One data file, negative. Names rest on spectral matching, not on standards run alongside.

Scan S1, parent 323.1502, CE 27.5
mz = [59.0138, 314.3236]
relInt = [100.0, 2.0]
annotation = ["C2H3O2-", ""]
-> C17H23O6-; most likely C17H24O6 as [M-H]-. No structure assigned. Confidence 0.91.

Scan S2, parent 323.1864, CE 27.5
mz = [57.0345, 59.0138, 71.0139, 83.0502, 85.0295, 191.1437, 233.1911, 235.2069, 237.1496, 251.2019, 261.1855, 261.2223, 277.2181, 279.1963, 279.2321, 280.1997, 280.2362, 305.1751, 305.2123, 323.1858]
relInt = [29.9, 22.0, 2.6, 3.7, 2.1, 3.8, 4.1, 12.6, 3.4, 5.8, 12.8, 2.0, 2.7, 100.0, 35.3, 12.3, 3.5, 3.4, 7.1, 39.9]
annotation = ["C3H5O-", "C2H3O2-", "", "", "", "", "C16H25O- loss of C2H2O4", "C16H27O- loss of C2O4", "", "C16H27O2- loss of C2O3", "", "", "", "C17H27O3- loss of CO2", "", "", "", "", "", "precursor"]
-> C18H27O5-; most likely C18H28O5 as [M-H]-. No structure assigned. Confidence 0.96.
Chance of each structure for C18H28O5 [M-H]-: 21% Hymeglusin, CC(=CC(=O)O)C=C(C)CC(C)CCCCC1OC(=O)C1CO | 8% CC(C)C1C(=O)OC2OC3(C)CCC4C(C)CCC1(C)C24OO3 | 3% CC1CC2OC(=O)C3(C)CCCC(C)(C23)C1(O)CCCC(=O)O | 68% something else

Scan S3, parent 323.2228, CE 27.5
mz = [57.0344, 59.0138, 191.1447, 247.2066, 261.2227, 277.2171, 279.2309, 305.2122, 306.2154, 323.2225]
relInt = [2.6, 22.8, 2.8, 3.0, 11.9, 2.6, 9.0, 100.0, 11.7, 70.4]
annotation = ["", "C2H3O2-", "", "", "C18H29O- loss of CH2O3", "", "", "C19H29O3- loss of H2O", "", "precursor"]
-> C19H31O4-; most likely C19H32O4 as [M-H]-. No structure assigned. Confidence 0.95.

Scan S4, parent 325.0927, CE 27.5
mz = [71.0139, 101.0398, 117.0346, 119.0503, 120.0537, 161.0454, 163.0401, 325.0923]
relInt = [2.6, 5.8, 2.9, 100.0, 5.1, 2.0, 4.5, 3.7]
annotation = ["", "C8H5-", "", "C8H7O-", "", "", "C9H7O3-", "precursor"]
-> C15H17O8-; most likely C15H18O8 as [M-H]-. No structure assigned. Confidence 0.99.
Chance of each structure for C15H18O8 [M-H]-: 25% O=C(O)C(=Cc1ccccc1)OC1OC(CO)C(O)C(O)C1O | 3% C=C(C(=O)O)c1ccc(OC2OC(CO)C(O)C(O)C2O)cc1 | 72% something else

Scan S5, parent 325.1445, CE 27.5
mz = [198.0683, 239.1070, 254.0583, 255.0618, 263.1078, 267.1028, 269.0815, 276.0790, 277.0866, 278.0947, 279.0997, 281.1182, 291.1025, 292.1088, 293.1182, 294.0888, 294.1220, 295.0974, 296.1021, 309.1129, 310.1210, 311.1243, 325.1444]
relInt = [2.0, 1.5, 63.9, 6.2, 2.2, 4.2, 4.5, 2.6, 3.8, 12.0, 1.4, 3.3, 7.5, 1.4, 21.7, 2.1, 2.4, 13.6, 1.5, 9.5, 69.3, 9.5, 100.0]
annotation = ["", "", "C15H10O4-•", "", "", "C17H15O3- loss of C3H6O", "", "", "", "C18H14O3-•", "", "C18H17O3- loss of C2H4O", "C19H15O3- loss of CH6O", "", "C19H17O3- loss of CH4O", "", "", "C18H15O4- loss of C2H6", "", "", "C19H18O4-•", "", "precursor"]
-> C20H21O4-; most likely C20H22O4 as [M-H]-. No structure assigned. Confidence 1.00.

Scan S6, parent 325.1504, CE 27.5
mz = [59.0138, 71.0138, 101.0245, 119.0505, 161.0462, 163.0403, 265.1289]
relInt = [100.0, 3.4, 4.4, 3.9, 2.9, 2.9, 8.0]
annotation = ["C2H3O2-", "", "C4H5O3-", "", "", "", "C11H21O7- loss of C2H4O2"]
-> Composition C13H25O9-; not identified further. Confidence 1.00.

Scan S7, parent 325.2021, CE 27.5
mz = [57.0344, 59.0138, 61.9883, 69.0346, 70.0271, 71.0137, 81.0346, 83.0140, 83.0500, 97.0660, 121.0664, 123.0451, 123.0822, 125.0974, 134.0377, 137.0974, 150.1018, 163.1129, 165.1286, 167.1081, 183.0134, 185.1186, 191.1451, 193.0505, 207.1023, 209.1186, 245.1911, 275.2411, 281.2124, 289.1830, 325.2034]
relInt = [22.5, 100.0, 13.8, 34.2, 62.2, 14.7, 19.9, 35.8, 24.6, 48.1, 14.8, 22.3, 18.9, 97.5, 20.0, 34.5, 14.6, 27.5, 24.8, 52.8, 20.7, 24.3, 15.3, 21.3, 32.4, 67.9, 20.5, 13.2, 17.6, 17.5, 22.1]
annotation = ["C3H5O-", "C2H3O2-", "", "C4H5O-", "", "C3H3O2-", "C5H5O-", "C4H3O2-", "C5H7O-", "C6H9O-", "C8H9O-", "C7H7O2-", "C8H11O-", "C8H13O-", "C8H6O2-•", "C9H13O-", "", "C11H15O-", "C11H17O-", "C10H15O2-", "", "C10H17O3-", "C13H19O-", "", "C12H15O3-", "C12H17O3-", "C17H25O- loss of CH4O4", "", "C17H29O3- loss of CO2", "", "precursor"]
-> Composition C18H29O5-; not identified further. Confidence 1.00.

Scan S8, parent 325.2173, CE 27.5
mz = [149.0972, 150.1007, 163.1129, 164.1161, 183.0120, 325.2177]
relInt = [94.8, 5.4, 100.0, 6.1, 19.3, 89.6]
annotation = ["C10H13O-", "", "C11H15O-", "", "", "precursor"]
-> C22H29O2-; most likely C22H30O2 as [M-H]-. No structure assigned. Confidence 1.00.
Chance of each structure for C22H30O2 [M-H]-: 19% Cc1cc(Cc2cc(C)cc(C(C)(C)C)c2O)c(O)c(C(C)C)c1 | 5% Cc1cc(Cc2cccc(C(C)(C)C)c2O)c(O)c(C(C)(C)C)c1 | 4% Cc1cc(Cc2cc(C(C)(C)C)ccc2O)c(O)c(C(C)(C)C)c1 | 3% Cc1cc(O)c(C(C)C)cc1Cc1cc(C(C)(C)C)c(O)cc1C | 3% Cc1cc(C(C)(C)C)cc(Cc2cc(C(C)(C)C)ccc2O)c1O (in silico) | 66% something else

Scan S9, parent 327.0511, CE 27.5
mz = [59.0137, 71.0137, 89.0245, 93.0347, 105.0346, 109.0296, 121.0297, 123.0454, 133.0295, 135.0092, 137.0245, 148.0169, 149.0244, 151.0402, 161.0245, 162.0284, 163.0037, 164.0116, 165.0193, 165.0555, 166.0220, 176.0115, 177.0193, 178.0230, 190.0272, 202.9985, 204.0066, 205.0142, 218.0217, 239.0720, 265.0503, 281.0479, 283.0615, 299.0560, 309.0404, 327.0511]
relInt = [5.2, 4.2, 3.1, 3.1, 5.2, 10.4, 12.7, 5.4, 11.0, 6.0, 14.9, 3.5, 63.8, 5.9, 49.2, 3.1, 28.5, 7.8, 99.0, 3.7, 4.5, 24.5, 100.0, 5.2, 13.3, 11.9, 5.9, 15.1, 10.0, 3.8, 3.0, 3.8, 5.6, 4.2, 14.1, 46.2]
annotation = ["C2H3O2-", "C3H3O2-", "", "", "C7H5O-", "C6H5O2-", "C7H5O2-", "", "C8H5O2-", "", "C7H5O3-", "", "C8H5O3-", "", "C9H5O3-", "", "", "", "C8H5O4-", "", "", "", "C9H5O4-", "", "C10H6O4-•", "", "", "", "C11H6O5-•", "", "", "", "C16H11O5- loss of CO2", "C16H11O6- loss of CO", "C17H9O6- loss of H2O", "precursor"]
-> C17H11O7-; most likely C17H12O7 as [M-H]-. No structure assigned. Confidence 0.97.

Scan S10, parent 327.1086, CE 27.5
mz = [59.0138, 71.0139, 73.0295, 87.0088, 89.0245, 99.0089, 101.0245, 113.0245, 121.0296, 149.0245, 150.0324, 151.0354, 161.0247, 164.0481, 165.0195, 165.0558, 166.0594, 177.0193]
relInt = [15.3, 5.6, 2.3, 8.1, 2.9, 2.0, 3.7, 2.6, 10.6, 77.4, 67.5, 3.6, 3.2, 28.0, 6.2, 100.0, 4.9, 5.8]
annotation = ["C2H3O2-", "C3H3O2-", "", "C3H3O3-", "", "", "", "", "C7H5O2-", "C8H5O3-", "C8H6O3-•", "", "", "C9H8O3-•", "C8H5O4-", "C9H9O3-", "", "C9H5O4-"]
-> C15H19O8-; most likely C15H20O8 as [M-H]-. No structure assigned. Confidence 0.98.

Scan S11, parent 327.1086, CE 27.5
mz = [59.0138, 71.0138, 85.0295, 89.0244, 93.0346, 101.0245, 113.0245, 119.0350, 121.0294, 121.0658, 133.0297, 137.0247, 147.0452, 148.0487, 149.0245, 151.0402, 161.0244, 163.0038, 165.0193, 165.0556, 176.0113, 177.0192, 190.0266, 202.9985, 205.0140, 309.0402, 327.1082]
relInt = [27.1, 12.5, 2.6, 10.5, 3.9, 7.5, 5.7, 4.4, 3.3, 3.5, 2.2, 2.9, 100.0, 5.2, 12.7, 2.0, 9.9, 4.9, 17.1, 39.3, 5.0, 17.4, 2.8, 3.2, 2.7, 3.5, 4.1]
annotation = ["C2H3O2-", "C3H3O2-", "", "C3H5O3-", "", "C4H5O3-", "C5H5O3-", "C4H7O4-", "", "", "", "", "C9H7O2-", "", "C8H5O3-", "", "C9H5O3-", "", "C8H5O4-", "C9H9O3-", "", "C9H5O4-", "", "", "", "", "precursor"]
-> C15H19O8-; most likely C15H20O8 as [M-H]-. No structure assigned. Confidence 0.95.
Chance of each structure for C15H20O8 [M-H]-: 22% O=C(O)C(Cc1ccccc1)OC1OC(CO)C(O)C(O)C1O (in silico) | 78% something else

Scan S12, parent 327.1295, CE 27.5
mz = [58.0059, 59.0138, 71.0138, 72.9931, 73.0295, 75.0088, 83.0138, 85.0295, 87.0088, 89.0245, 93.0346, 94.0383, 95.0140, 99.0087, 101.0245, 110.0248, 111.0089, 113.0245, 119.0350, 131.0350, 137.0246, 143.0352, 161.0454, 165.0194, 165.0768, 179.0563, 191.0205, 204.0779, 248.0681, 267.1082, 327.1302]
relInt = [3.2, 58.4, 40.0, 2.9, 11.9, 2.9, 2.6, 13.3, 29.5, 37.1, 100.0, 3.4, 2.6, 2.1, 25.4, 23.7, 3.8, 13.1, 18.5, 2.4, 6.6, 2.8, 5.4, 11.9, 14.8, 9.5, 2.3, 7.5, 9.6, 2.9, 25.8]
annotation = ["", "C2H3O2-", "C3H3O2-", "", "C3H5O2-", "", "", "C4H5O2-", "C3H3O3-", "C3H5O3-", "C6H5O-", "", "", "", "C4H5O3-", "", "", "C5H5O3-", "C4H7O4-", "", "C7H5O3-", "", "C6H9O5-", "C8H5O4-", "C6H13O5-", "C6H11O6-", "", "", "", "", "precursor"]
-> C12H23O10-; most likely C12H24O10 as [M-H]-. No structure assigned. Confidence 0.93.
Chance of each structure for C12H24O10 [M-H]-: 7% OCC(O)CC(OC1OC(CO)C(O)C(O)C1O)C(O)CO | 6% CC(O)C(O)C(OC1OC(CO)C(O)C(O)C1O)C(O)CO | 87% something else

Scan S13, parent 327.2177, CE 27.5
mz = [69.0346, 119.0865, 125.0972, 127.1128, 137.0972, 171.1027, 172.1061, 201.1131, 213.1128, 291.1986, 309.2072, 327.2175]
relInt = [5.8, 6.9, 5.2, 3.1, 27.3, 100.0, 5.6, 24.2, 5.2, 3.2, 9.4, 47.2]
annotation = ["C4H5O-", "C9H11-", "C8H13O-", "", "C9H13O-", "C9H15O3-", "", "C10H17O4-", "C11H17O4-", "", "C18H29O4- loss of H2O", "precursor"]
-> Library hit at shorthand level: FA 18:2;O3 | C18H32O5 | [M-H]-. Compound class: fatty acid. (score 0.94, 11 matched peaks).

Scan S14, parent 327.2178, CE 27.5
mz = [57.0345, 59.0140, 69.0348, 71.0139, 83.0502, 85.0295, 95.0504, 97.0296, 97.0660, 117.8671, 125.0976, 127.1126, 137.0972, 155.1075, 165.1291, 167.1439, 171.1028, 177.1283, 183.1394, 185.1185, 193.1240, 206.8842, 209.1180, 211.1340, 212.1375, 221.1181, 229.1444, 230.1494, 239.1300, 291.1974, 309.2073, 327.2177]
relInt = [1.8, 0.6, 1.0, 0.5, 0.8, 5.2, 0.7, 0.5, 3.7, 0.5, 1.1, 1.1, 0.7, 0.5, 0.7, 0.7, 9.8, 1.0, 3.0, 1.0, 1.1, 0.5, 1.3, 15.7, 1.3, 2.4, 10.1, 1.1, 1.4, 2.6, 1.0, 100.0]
annotation = ["", "", "", "", "", "C4H5O2-", "", "", "C6H9O-", "", "C8H13O-", "C8H15O-", "C9H13O-", "", "C11H17O-", "C11H19O-", "C9H15O3-", "C12H17O-", "C11H19O2-", "C10H17O3-", "C12H17O2-", "", "C12H17O3-", "C12H19O3-", "", "", "C12H21O4- loss of C6H10O", "", "C13H19O4- loss of C5H12O", "C18H27O3- loss of 2 H2O", "", "precursor"]
-> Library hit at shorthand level: FA 18:2;O3 | C18H32O5 | [M-H]-. (fatty acid). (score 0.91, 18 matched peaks).

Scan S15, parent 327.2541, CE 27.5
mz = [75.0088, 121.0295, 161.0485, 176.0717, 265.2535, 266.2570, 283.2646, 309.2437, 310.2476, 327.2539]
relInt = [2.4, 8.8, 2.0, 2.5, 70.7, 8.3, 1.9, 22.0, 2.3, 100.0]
annotation = ["", "C7H5O2-", "", "", "C18H33O- loss of CH2O3", "", "", "C19H33O3- loss of H2O", "", "precursor"]
-> C19H35O4-; most likely C19H36O4 as [M-H]-. No structure assigned. Likely class: Fatty Acyls. Confidence 0.98.
Chance of each structure for C19H36O4 [M-H]-: 45% Nonadecandioic acid, O=C(O)CCCCCCCCCCCCCCCCCC(=O)O | 4% 4-propan-2-ylhexadecanedioic acid, CC(C)C(CCCCCCCCCCCC(=O)O)CCC(=O)O | 51% something else

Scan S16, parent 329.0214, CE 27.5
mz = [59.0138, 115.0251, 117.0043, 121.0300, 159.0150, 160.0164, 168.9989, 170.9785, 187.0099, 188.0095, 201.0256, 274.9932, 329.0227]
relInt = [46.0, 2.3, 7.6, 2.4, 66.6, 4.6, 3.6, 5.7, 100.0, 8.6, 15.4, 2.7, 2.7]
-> Not annotated.

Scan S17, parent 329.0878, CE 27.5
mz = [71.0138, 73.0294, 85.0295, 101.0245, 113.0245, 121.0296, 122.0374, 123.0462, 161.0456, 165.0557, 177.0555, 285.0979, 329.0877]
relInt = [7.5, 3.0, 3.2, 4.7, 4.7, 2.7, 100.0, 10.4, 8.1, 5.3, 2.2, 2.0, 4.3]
annotation = ["C3H3O2-", "", "", "C4H5O3-", "C5H5O3-", "", "C7H6O2-•", "C7H7O2-", "C6H9O5-", "C9H9O3-", "", "", "precursor"]
-> C14H17O9-; most likely C14H18O9 as [M-H]-. No structure assigned. Likely class: Organooxygen compounds. Confidence 1.00.

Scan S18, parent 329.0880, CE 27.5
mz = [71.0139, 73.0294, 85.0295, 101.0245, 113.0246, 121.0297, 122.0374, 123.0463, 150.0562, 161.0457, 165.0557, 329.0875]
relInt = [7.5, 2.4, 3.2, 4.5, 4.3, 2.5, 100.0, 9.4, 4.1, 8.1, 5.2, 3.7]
annotation = ["C3H3O2-", "", "", "C4H5O3-", "C5H5O3-", "", "C7H6O2-•", "C7H7O2-", "", "C6H9O5-", "C9H9O3-", "precursor"]
-> C14H17O9-; most likely C14H18O9 as [M-H]-. No structure assigned. Likely class: Organooxygen compounds. Confidence 1.00.

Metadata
Source given for the study: Laurus nobilis
Mass spectrometer: Q Exactive
Title: Reference metabolome of Laurus nobilis, several tissues, redundant spectra removed
